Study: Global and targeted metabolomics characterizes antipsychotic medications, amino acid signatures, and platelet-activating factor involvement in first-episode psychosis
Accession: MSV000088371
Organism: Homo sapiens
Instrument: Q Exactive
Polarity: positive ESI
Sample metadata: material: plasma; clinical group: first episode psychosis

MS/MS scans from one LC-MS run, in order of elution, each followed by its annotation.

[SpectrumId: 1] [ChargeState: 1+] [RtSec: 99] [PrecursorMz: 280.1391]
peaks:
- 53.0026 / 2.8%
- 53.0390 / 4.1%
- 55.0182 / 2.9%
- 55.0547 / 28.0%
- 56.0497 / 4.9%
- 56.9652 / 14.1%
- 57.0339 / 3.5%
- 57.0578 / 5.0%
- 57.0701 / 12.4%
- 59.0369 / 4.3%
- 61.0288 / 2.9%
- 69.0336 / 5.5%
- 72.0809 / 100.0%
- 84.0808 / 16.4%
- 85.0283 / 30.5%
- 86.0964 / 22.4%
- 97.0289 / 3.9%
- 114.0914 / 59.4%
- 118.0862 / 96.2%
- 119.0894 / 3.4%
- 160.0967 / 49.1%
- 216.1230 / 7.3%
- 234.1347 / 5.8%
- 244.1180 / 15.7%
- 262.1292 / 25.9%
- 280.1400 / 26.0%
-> Ion C11H22NO7+, likely [M+H]+ of C11H21NO7; structure open. Confidence 0.89.
Peak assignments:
  m/z 53.0390 C4H5+
  m/z 55.0547 C4H7+
  m/z 56.0497 C3H6N+
  m/z 57.0701 C4H9+
  m/z 69.0336 C4H5O+
  m/z 72.0809 C4H10N+
  m/z 84.0808 C5H10N+
  m/z 85.0283 C4H5O2+
  m/z 86.0964 C5H12N+
  m/z 114.0914 C6H12NO+
  m/z 118.0862 C5H12NO2+
  m/z 160.0967 C7H14NO3+
  m/z 216.1230 C10H18NO4+ loss of CH2O2 + H2O
  m/z 234.1347 C10H20NO5+ loss of CH2O2
  m/z 244.1180 C11H18NO5+ loss of 2 H2O
  m/z 262.1292 C11H20NO6+ loss of H2O
  m/z 280.1400 precursor
Ranked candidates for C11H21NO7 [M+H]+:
  CC(C)C(NC1OC(CO)C(O)C(O)C1O)C(=O)O 0.15
  CC(C)C(NC(C=O)C(O)C(O)C(O)CO)C(=O)O 0.12
  Fructosyl valine, CC(C)C(NC1(CO)OC(CO)C(O)C1O)C(=O)O 0.04
  CC(C)C(N)C(=O)OC(C=O)C(O)C(O)C(O)CO 0.03
  other 0.66

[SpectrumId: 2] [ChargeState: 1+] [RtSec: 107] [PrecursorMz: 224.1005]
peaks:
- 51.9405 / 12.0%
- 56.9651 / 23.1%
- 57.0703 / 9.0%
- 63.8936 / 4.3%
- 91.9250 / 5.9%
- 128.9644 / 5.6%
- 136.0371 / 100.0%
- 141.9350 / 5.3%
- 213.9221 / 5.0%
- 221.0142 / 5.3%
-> Ion formula C8H15N3NaO3+; adduct and structure open. Likely class: Carboxylic acids and derivatives. Another ion of the same compound would help confirm this. Confidence 0.98.
Peak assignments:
  m/z 57.0703 C4H9+
  m/z 136.0371 C5H7NNaO2+ loss of C3H8N2O

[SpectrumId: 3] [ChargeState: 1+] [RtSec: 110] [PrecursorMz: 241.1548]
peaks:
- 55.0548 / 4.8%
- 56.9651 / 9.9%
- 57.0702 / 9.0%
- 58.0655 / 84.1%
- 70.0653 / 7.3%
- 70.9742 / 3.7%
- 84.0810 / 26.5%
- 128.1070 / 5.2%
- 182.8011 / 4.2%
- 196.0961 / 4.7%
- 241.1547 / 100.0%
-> Ion formula C12H21N2O3+; adduct and structure open. Likely class: Carboxylic acids and derivatives. Confidence 1.00.
Peak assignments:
  m/z 55.0548 C4H7+
  m/z 57.0702 C4H9+
  m/z 58.0655 C3H8N+
  m/z 70.0653 C4H8N+
  m/z 84.0810 C5H10N+
  m/z 128.1070 C7H14NO+
  m/z 196.0961 C10H14NO3+ loss of C2H7N
  m/z 241.1547 precursor
Ranked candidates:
  N,N-dimethyl-prolyl-proline, C[N+]1(C)CCCC1C(=O)N1CCCC1C(=O)O as [M]+ 0.30
  CN(C)CCC=CC(=O)N1CCCC1C(=O)O as [M+H]+ (in silico) 0.03
  other 0.67

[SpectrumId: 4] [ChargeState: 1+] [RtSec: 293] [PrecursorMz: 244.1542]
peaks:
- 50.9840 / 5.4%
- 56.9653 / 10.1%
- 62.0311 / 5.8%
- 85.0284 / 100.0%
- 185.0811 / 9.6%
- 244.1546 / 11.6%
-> Ion formula C12H22NO4+; adduct and structure open. Confidence 0.90.
Peak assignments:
  m/z 85.0284 C4H5O2+
  m/z 185.0811 C9H13O4+ loss of C3H9N
  m/z 244.1546 precursor

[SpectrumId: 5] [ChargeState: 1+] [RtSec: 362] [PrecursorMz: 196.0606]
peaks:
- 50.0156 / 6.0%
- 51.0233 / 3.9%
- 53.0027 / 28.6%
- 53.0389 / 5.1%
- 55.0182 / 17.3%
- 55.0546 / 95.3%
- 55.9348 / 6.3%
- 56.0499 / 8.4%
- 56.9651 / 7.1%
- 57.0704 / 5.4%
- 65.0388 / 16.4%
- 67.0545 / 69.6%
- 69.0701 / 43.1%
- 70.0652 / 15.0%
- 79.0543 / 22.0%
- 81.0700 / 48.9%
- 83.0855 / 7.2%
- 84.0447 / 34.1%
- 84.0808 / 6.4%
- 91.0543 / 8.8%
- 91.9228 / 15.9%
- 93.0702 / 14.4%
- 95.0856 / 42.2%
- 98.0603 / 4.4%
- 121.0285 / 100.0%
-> Ion C9H10NO4+, likely [M+H]+ of C9H9NO4; structure open. Confidence 0.99.
Peak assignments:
  m/z 53.0027 C3HO+
  m/z 53.0389 C4H5+
  m/z 55.0182 C3H3O+
  m/z 55.0546 C4H7+
  m/z 56.0499 C3H6N+
  m/z 65.0388 C5H5+
  m/z 67.0545 C5H7+
  m/z 79.0543 C6H7+
  m/z 81.0700 C6H9+
  m/z 84.0447 C4H6NO+
  m/z 91.0543 C7H7+
  m/z 93.0702 C7H9+
  m/z 98.0603 C5H8NO+ loss of C4H2O3
  m/z 121.0285 C7H5O2+ loss of C2H5NO2

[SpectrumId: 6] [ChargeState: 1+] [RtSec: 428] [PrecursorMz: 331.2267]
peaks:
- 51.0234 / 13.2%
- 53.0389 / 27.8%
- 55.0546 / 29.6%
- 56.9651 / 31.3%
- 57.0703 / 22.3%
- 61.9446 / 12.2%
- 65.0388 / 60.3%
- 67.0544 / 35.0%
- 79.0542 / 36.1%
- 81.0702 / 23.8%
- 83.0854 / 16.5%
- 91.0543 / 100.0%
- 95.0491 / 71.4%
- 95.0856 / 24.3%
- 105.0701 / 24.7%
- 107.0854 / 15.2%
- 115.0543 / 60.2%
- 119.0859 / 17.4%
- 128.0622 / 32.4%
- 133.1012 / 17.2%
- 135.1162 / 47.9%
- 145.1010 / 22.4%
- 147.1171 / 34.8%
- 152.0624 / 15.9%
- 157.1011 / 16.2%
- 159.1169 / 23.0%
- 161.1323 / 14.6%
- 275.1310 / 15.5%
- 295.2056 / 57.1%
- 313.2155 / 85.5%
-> Ion formula C21H31O3+; adduct and structure open. Confidence 1.00.
Peak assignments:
  m/z 51.0234 C4H3+
  m/z 53.0389 C4H5+
  m/z 55.0546 C4H7+
  m/z 57.0703 C4H9+
  m/z 65.0388 C5H5+
  m/z 67.0544 C5H7+
  m/z 79.0542 C6H7+
  m/z 81.0702 C6H9+
  m/z 83.0854 C6H11+
  m/z 91.0543 C7H7+
  m/z 95.0491 C6H7O+
  m/z 95.0856 C7H11+
  m/z 105.0701 C8H9+
  m/z 107.0854 C8H11+
  m/z 115.0543 C9H7+
  m/z 119.0859 C9H11+
  m/z 128.0622 C10H8+•
  m/z 133.1012 C10H13+
  m/z 135.1162 C10H15+
  m/z 145.1010 C11H13+
  m/z 147.1171 C11H15+
  m/z 152.0624 C12H8+•
  m/z 157.1011 C12H13+
  m/z 159.1169 C12H15+
  m/z 161.1323 C12H17+
  m/z 295.2056 C21H27O+ loss of 2 H2O
  m/z 313.2155 C21H29O2+ loss of H2O

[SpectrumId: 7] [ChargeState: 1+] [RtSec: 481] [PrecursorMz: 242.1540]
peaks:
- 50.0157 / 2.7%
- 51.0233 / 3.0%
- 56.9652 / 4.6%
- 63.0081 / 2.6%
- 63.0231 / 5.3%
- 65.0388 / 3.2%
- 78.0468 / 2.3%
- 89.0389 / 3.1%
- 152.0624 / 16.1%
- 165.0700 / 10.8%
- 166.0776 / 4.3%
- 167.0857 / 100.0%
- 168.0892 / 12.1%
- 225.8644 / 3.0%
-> Ion formula C16H20NO+; adduct and structure open. Likely class: Benzene and substituted derivatives. Confidence 1.00.
Peak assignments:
  m/z 63.0231 C5H3+
  m/z 152.0624 C12H8+•
  m/z 165.0700 C13H9+ loss of C3H11NO
  m/z 167.0857 C13H11+ loss of C3H9NO

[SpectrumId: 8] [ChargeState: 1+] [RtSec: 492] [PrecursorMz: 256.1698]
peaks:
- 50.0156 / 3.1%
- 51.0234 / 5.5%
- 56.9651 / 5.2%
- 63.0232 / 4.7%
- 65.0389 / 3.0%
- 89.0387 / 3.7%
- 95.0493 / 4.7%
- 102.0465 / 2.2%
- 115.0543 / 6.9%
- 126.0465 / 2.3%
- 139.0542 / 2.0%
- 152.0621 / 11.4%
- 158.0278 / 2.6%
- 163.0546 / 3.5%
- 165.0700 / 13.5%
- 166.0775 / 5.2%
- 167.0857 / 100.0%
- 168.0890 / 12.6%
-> Ion formula C17H22NO+; adduct and structure open. Likely class: Benzene and substituted derivatives. Confidence 1.00.
Peak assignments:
  m/z 51.0234 C4H3+
  m/z 63.0232 C5H3+
  m/z 95.0493 C6H7O+
  m/z 115.0543 C9H7+
  m/z 152.0621 C12H8+•
  m/z 167.0857 C13H11+ loss of C4H11NO

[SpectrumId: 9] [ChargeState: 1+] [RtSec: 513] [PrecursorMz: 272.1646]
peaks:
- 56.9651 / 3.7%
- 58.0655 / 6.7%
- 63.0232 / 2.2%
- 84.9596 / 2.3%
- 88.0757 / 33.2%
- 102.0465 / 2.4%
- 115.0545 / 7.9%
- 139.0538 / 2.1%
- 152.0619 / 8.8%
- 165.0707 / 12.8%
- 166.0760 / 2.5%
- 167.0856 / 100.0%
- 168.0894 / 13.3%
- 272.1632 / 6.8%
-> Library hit: Diphenhydramine-N-oxide; C17H21NO2; [M+H]+; C[N+](C)([O-])CCOC(c1ccccc1)c1ccccc1. Stereochemistry is not determined.
Peak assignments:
  m/z 58.0655 C3H8N+ dimethyliminium
  m/z 88.0757 C4H10NO+
  m/z 167.0856 C13H11+
  m/z 272.1632 precursor

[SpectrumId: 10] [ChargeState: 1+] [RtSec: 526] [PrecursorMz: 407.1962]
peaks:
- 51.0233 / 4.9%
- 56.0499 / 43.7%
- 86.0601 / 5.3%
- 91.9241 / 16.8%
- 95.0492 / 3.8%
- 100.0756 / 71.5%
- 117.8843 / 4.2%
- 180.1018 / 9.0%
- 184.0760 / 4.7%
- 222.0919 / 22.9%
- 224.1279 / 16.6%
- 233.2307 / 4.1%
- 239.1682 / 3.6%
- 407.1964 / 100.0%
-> Level 3: C24H26N2O4 | [M+H]+ | Carvedilol or isomer | COc1ccccc1OCCNCC(O)COc1cccc2[nH]c3ccccc3c12. Compound class: Indoles and derivatives.
Peak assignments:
  m/z 56.0499 C3H6N+
  m/z 86.0601 C4H8NO+
  m/z 100.0756 C5H10NO+
  m/z 180.1018 C10H14NO2+
  m/z 184.0760 C12H10NO+
  m/z 222.0919 C15H12NO+
  m/z 224.1279 C12H18NO3+
  m/z 407.1964 precursor

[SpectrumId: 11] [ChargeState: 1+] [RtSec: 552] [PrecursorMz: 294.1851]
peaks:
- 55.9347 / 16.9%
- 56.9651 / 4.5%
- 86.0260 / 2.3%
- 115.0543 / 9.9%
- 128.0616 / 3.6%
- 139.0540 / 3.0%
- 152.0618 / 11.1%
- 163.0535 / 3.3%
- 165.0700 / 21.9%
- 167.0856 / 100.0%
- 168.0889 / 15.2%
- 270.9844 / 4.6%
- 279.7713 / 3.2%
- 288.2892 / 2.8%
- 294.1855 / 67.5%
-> Ion formula C20H24NO+; adduct and structure open. Confidence 0.99.
Peak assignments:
  m/z 115.0543 C9H7+
  m/z 152.0618 C12H8+•
  m/z 165.0700 C13H9+
  m/z 167.0856 C13H11+
  m/z 294.1855 precursor

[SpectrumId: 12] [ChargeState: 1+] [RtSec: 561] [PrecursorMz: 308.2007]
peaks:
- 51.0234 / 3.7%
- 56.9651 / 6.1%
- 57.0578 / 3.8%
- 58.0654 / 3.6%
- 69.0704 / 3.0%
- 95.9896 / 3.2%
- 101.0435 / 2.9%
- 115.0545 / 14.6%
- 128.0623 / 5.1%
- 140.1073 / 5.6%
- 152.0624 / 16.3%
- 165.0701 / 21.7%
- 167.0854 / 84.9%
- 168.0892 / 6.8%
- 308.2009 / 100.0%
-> Ion formula C21H26NO+; adduct and structure open. Likely class: Benzene and substituted derivatives. Confidence 1.00.
Peak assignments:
  m/z 51.0234 C4H3+
  m/z 58.0654 C3H8N+
  m/z 115.0545 C9H7+
  m/z 140.1073 C8H14NO+
  m/z 152.0624 C12H8+•
  m/z 165.0701 C13H9+
  m/z 167.0854 C13H11+
  m/z 308.2009 precursor
